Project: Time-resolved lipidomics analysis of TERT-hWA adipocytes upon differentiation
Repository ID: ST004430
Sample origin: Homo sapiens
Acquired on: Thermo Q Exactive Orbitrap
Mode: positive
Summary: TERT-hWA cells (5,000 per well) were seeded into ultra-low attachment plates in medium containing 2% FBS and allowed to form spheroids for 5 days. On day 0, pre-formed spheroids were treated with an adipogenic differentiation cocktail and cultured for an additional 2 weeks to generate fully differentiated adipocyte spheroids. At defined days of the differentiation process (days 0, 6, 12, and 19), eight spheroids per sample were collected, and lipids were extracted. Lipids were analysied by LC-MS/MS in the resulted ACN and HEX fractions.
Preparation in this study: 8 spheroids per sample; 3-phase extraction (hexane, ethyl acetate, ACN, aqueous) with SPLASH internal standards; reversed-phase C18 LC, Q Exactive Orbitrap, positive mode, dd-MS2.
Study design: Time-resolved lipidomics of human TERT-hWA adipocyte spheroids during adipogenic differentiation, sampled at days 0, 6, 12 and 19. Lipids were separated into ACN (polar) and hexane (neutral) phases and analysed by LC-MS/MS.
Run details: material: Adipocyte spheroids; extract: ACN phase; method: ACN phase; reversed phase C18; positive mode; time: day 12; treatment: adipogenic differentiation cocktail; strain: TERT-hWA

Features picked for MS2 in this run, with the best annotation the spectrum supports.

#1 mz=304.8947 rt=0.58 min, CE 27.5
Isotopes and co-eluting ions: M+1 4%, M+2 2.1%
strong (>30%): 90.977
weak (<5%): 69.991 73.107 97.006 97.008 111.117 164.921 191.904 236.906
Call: Unknown.

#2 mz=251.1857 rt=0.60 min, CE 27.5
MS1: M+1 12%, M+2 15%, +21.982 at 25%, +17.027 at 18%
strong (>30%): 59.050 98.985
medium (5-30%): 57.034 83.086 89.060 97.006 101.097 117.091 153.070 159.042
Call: Likely formula C12H26O5 ([M+H]+, ion C12H27O5+). Class: Organooxygen compounds.
Chance of each structure for C12H26O5 [M+H]+: 0.31 Tetrapropylene glycol, CC(O)COC(C)COC(C)COC(C)CO; 0.06 1-[2-[2-(2-hydroxypropoxy)propoxy]propoxy]propan-2-ol, CC(O)COCC(C)OCC(C)OCC(C)O; 0.05 3-[3-[3-(3-hydroxypropoxy)propoxy]propoxy]propan-1-ol, OCCCOCCCOCCCOCCCO; 0.03 CC(O)COC(C)COCC(C)OCC(C)O; 0.55 none of these
Fragment ions: 117.091 C6H13O2+; 101.097 C6H13O+; 89.060 C4H9O2+; 83.086 C6H11+; 59.050 C3H7O+; 57.034 C3H5O+

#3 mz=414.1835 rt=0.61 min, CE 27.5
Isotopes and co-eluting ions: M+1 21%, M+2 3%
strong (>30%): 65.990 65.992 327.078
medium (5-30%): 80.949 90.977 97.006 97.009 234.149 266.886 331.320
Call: No annotation.

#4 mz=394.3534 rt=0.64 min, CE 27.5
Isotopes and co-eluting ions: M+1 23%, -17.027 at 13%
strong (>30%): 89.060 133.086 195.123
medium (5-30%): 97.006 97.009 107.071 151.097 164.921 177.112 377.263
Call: Likely formula C21H44O5 ([M+NH4]+, ion C21H48NO5+).
Chance of each structure for C21H44O5 [M+NH4]+: 0.13 2-[2-[2-(2-tridecoxyethoxy)ethoxy]ethoxy]ethanol, CCCCCCCCCCCCCOCCOCCOCCOCCO; 0.06 2-[2-[2-(2-tridecan-7-yloxyethoxy)ethoxy]ethoxy]ethanol, CCCCCCC(CCCCCC)OCCOCCOCCOCCO; 0.04 CCCCCCCCCCCC(C)OCCOCCOCCOCCO (in silico); 0.77 none of these
Fragment ions: 195.123 C8H19O5+; 151.097 C6H15O4+; 107.071 C4H11O3+

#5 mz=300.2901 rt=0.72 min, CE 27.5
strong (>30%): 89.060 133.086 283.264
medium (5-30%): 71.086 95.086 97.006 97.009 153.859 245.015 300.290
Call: Composition C18H38NO2+; not identified further.
Fragment ions: 300.290 C18H38NO2+ precursor; 283.264 C18H35O2+ (NH3 lost); 95.086 C7H11+; 71.086 C5H11+

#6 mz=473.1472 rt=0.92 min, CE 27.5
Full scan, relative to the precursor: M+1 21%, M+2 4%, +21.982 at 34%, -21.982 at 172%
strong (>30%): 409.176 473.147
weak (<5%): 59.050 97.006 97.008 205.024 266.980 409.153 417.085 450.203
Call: Unassigned.

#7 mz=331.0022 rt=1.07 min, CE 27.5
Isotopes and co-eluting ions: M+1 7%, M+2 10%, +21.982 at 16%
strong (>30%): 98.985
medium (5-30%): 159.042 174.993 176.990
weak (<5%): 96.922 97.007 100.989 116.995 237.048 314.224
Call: Unassigned.

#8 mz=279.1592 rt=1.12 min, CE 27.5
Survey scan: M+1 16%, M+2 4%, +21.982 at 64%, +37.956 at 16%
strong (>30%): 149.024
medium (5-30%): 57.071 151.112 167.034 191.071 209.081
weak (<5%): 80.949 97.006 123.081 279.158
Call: Likely formula C16H22O4 ([M+H]+, ion C16H23O4+).
Chance of each structure for C16H22O4 [M+H]+: 0.06 2-O-pentan-2-yl 1-O-propyl benzene-1,2-dicarboxylate, CCCOC(=O)c1ccccc1C(=O)OC(C)CCC; 0.04 Dibutyl phthalate, CCCCOC(=O)c1ccccc1C(=O)OCCCC; 0.03 Diisobutyl phthalate, CC(C)COC(=O)c1ccccc1C(=O)OCC(C)C; 0.87 none of these
Fragment ions: 279.158 C16H23O4+ precursor; 209.081 C11H13O4+ (C5H10 lost); 191.071 C11H11O3+ (C5H12O lost); 167.034 C8H7O4+; 151.112 C10H15O+; 149.024 C8H5O3+; 57.071 C4H9+

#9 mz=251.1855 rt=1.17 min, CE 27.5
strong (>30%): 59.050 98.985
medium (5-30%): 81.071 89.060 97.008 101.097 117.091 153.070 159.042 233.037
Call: Likely formula C12H26O5 ([M+H]+, ion C12H27O5+).
Chance of each structure for C12H26O5 [M+H]+: 0.31 Tetrapropylene glycol, CC(O)COC(C)COC(C)COC(C)CO; 0.06 1-[2-[2-(2-hydroxypropoxy)propoxy]propoxy]propan-2-ol, CC(O)COCC(C)OCC(C)OCC(C)O; 0.05 3-[3-[3-(3-hydroxypropoxy)propoxy]propoxy]propan-1-ol, OCCCOCCCOCCCOCCCO; 0.03 CC(O)COC(C)COCC(C)OCC(C)O; 0.55 none of these
Fragment ions: 117.091 C6H13O2+; 101.097 C6H13O+; 89.060 C4H9O2+; 81.071 C6H9+; 59.050 C3H7O+

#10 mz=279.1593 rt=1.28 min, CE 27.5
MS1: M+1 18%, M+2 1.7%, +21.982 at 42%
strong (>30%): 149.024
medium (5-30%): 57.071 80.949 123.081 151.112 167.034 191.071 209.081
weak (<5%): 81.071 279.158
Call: Likely formula C16H22O4 ([M+H]+, ion C16H23O4+).
Chance of each structure for C16H22O4 [M+H]+: 0.05 2-O-pentan-2-yl 1-O-propyl benzene-1,2-dicarboxylate, CCCOC(=O)c1ccccc1C(=O)OC(C)CCC; 0.04 Dibutyl phthalate, CCCCOC(=O)c1ccccc1C(=O)OCCCC; 0.03 Diisobutyl phthalate, CC(C)COC(=O)c1ccccc1C(=O)OCC(C)C; 0.88 none of these
Fragment ions: 279.158 C16H23O4+ precursor; 209.081 C11H13O4+ (C5H10 lost); 191.071 C11H11O3+ (C5H12O lost); 167.034 C8H7O4+; 151.112 C10H15O+; 149.024 C8H5O3+; 123.081 C8H11O+; 57.071 C4H9+

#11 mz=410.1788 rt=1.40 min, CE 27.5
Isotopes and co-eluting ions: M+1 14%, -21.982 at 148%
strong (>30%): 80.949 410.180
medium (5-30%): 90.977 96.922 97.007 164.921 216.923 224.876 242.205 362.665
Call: Unassigned.

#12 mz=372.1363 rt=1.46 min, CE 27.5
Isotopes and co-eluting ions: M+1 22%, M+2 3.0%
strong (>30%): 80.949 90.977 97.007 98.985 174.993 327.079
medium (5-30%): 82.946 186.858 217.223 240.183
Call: No annotation.

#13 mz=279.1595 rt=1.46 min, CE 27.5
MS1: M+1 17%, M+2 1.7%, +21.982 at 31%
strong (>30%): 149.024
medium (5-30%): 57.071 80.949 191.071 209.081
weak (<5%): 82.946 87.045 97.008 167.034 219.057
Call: Likely formula C16H22O4 ([M+H]+, ion C16H23O4+). Class: Benzene and substituted derivatives.
Chance of each structure for C16H22O4 [M+H]+: 0.06 2-O-pentan-2-yl 1-O-propyl benzene-1,2-dicarboxylate, CCCOC(=O)c1ccccc1C(=O)OC(C)CCC; 0.04 Dibutyl phthalate, CCCCOC(=O)c1ccccc1C(=O)OCCCC; 0.03 Diisobutyl phthalate, CC(C)COC(=O)c1ccccc1C(=O)OCC(C)C; 0.87 none of these
Fragment ions: 209.081 C11H13O4+ (C5H10 lost); 191.071 C11H11O3+ (C5H12O lost); 149.024 C8H5O3+; 57.071 C4H9+

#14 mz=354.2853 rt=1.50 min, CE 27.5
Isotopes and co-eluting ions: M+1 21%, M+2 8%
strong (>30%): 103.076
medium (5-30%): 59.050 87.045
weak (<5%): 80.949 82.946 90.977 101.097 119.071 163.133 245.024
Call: Likely formula C17H36O6 ([M+NH4]+, ion C17H40NO6+). Class: Organooxygen compounds.
Chance of each structure for C17H36O6 [M+NH4]+: 0.32 CCCCOCCOCCOCOCCOCCOCCCC; 0.68 none of these
Fragment ions: 119.071 C5H11O3+; 103.076 C5H11O2+; 87.045 C4H7O2+; 59.050 C3H7O+

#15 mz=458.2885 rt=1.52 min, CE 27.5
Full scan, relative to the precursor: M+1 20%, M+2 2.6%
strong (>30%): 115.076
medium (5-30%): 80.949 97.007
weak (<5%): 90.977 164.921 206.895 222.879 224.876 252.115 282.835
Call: No confident match or formula.

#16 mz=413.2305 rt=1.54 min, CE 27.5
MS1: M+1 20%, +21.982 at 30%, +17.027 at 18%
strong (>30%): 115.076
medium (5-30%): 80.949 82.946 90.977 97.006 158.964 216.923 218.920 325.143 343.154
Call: Unassigned.

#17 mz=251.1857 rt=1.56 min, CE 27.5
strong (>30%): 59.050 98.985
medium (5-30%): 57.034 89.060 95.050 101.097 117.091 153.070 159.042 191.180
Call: Likely formula C12H26O5 ([M+H]+, ion C12H27O5+).
Chance of each structure for C12H26O5 [M+H]+: 0.31 Tetrapropylene glycol, CC(O)COC(C)COC(C)COC(C)CO; 0.06 1-[2-[2-(2-hydroxypropoxy)propoxy]propoxy]propan-2-ol, CC(O)COCC(C)OCC(C)OCC(C)O; 0.05 3-[3-[3-(3-hydroxypropoxy)propoxy]propoxy]propan-1-ol, OCCCOCCCOCCCOCCCO; 0.03 CC(O)COC(C)COCC(C)OCC(C)O; 0.55 none of these
Fragment ions: 117.091 C6H13O2+; 101.097 C6H13O+; 95.050 C6H7O+; 89.060 C4H9O2+; 59.050 C3H7O+; 57.034 C3H5O+

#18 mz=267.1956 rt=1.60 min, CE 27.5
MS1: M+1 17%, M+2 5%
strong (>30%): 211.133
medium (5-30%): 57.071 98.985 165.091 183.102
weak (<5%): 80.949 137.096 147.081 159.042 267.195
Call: Composition C16H27O3+; not identified further.
Fragment ions: 267.195 C16H27O3+ precursor; 211.133 C12H19O3+ (C4H8 lost); 183.102 C10H15O3+ (C6H12 lost); 165.091 C10H13O2+; 57.071 C4H9+

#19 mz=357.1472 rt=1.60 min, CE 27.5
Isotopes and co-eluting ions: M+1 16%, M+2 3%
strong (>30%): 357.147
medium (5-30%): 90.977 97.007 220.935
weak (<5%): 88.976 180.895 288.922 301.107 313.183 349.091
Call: Not annotated.

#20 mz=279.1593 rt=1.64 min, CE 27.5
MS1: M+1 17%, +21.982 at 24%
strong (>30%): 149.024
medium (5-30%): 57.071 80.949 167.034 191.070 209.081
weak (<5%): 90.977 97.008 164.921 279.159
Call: Likely formula C16H22O4 ([M+H]+, ion C16H23O4+).
Chance of each structure for C16H22O4 [M+H]+: 0.06 2-O-pentan-2-yl 1-O-propyl benzene-1,2-dicarboxylate, CCCOC(=O)c1ccccc1C(=O)OC(C)CCC; 0.04 Dibutyl phthalate, CCCCOC(=O)c1ccccc1C(=O)OCCCC; 0.03 Diisobutyl phthalate, CC(C)COC(=O)c1ccccc1C(=O)OCC(C)C; 0.87 none of these
Fragment ions: 279.159 C16H23O4+ precursor; 209.081 C11H13O4+ (C5H10 lost); 191.070 C11H11O3+ (C5H12O lost); 167.034 C8H7O4+; 149.024 C8H5O3+; 57.071 C4H9+

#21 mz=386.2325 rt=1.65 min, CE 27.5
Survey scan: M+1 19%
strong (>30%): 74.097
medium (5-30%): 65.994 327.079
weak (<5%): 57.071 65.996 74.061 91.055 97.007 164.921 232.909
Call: No confident match or formula.

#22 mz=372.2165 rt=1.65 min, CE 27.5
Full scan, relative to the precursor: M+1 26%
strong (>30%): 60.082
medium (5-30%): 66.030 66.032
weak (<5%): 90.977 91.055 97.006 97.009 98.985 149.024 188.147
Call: No confident match or formula.

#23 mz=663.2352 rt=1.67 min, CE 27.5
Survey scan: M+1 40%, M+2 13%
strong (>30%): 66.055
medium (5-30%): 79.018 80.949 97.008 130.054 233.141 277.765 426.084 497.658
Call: No confident match or formula.

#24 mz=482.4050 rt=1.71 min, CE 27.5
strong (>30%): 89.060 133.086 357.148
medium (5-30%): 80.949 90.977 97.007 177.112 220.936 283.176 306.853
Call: Likely formula C25H52O7 ([M+NH4]+, ion C25H56NO7+).
Chance of each structure for C25H52O7 [M+NH4]+: 0.24 CCCCCCCCCCCCCOCCOCCOCCOCCOCCOCCO; 0.76 none of these
Fragment ions: 283.176 C12H27O7+

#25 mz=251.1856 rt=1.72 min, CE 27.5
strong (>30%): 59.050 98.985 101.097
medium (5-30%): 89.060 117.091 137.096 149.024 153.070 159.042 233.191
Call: Likely formula C12H26O5 ([M+H]+, ion C12H27O5+).
Chance of each structure for C12H26O5 [M+H]+: 0.31 Tetrapropylene glycol, CC(O)COC(C)COC(C)COC(C)CO; 0.06 1-[2-[2-(2-hydroxypropoxy)propoxy]propoxy]propan-2-ol, CC(O)COCC(C)OCC(C)OCC(C)O; 0.05 3-[3-[3-(3-hydroxypropoxy)propoxy]propoxy]propan-1-ol, OCCCOCCCOCCCOCCCO; 0.03 CC(O)COC(C)COCC(C)OCC(C)O; 0.55 none of these
Fragment ions: 137.096 C9H13O+; 117.091 C6H13O2+; 101.097 C6H13O+; 89.060 C4H9O2+; 59.050 C3H7O+

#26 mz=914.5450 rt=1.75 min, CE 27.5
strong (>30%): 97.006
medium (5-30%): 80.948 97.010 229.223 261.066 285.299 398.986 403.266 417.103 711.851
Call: Not annotated.

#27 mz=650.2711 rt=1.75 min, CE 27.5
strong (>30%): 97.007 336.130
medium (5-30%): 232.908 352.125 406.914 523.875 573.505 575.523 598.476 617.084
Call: Unassigned.

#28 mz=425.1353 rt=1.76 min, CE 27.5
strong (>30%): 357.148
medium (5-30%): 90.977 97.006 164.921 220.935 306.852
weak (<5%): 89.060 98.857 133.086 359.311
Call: Unknown.

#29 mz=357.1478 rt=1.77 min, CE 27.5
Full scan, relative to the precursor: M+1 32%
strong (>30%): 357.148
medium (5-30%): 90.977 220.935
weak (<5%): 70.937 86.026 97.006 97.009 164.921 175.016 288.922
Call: Not annotated.

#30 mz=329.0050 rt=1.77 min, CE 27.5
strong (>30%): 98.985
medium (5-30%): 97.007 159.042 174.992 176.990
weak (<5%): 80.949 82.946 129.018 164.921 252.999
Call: No annotation.

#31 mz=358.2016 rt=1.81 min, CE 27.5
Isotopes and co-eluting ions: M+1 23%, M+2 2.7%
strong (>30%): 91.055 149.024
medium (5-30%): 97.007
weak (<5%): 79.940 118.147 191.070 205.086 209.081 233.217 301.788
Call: Composition C21H28NO4+; not identified further. Class: Benzene and substituted derivatives.
Fragment ions: 149.024 C8H5O3+; 91.055 C7H7+

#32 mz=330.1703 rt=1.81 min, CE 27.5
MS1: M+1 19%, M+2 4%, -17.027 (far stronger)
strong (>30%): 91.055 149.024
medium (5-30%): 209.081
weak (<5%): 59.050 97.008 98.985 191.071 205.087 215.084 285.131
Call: Composition C19H24NO4+; not identified further. Class: Benzene and substituted derivatives.
Fragment ions: 209.081 C11H13O4+; 191.071 C11H11O3+; 149.024 C8H5O3+; 91.055 C7H7+

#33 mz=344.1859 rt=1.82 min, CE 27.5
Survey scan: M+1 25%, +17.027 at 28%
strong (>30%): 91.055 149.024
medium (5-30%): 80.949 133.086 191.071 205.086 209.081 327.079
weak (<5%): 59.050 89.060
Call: Composition C20H26NO4+; not identified further. Class: Benzene and substituted derivatives.
Fragment ions: 209.081 C11H13O4+; 205.086 C12H13O3+; 191.071 C11H11O3+; 149.024 C8H5O3+; 91.055 C7H7+; 59.050 C3H7O+

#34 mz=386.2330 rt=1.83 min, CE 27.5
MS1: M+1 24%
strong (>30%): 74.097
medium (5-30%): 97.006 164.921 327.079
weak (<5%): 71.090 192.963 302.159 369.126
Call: Unassigned.

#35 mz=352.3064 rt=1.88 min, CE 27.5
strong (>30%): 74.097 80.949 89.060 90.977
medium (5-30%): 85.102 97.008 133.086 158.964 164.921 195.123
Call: Composition C18H42NO5+; not identified further. Class: Organooxygen compounds.
Fragment ions: 195.123 C8H19O5+; 85.102 C6H13+

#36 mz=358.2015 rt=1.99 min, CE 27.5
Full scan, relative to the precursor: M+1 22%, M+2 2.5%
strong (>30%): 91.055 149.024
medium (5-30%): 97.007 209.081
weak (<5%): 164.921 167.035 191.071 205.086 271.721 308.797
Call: Likely formula C21H24O4 ([M+NH4]+, ion C21H28NO4+).
Chance of each structure for C21H24O4 [M+NH4]+: 0.11 1-O-butyl 2-O-(1-phenylpropyl) benzene-1,2-dicarboxylate, CCCCOC(=O)c1ccccc1C(=O)OC(CC)c1ccccc1; 0.06 1-O-butyl 2-O-(3-phenylpropyl) benzene-1,2-dicarboxylate, CCCCOC(=O)c1ccccc1C(=O)OCCCc1ccccc1; 0.03 1-O-butyl 3-O-(3-phenylpropyl) benzene-1,3-dicarboxylate, CCCCOC(=O)c1cccc(C(=O)OCCCc2ccccc2)c1; 0.80 none of these
Fragment ions: 209.081 C11H13O4+; 191.071 C11H11O3+; 149.024 C8H5O3+; 91.055 C7H7+

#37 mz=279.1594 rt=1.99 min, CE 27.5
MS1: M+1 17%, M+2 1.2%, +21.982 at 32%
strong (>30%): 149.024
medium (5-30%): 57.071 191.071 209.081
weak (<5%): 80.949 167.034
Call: Likely formula C16H22O4 ([M+H]+, ion C16H23O4+).
Chance of each structure for C16H22O4 [M+H]+: 0.06 2-O-pentan-2-yl 1-O-propyl benzene-1,2-dicarboxylate, CCCOC(=O)c1ccccc1C(=O)OC(C)CCC; 0.04 Dibutyl phthalate, CCCCOC(=O)c1ccccc1C(=O)OCCCC; 0.03 Diisobutyl phthalate, CC(C)COC(=O)c1ccccc1C(=O)OCC(C)C; 0.87 none of these
Fragment ions: 209.081 C11H13O4+ (C5H10 lost); 191.071 C11H11O3+ (C5H12O lost); 149.024 C8H5O3+; 57.071 C4H9+

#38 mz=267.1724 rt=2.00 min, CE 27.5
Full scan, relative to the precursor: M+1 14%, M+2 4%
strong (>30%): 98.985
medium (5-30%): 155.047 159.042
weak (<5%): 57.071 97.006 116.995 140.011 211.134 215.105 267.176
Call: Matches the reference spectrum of Tributyl phosphate. Formula C12H27O4P, ion [M+H]+, structure CCCCOP(=O)(OCCCC)OCCCC.
Fragment ions: 267.176 C12H28O4P+ precursor; 155.047 C4H12O4P+; 98.985 H4O4P+; 57.071 C4H9+
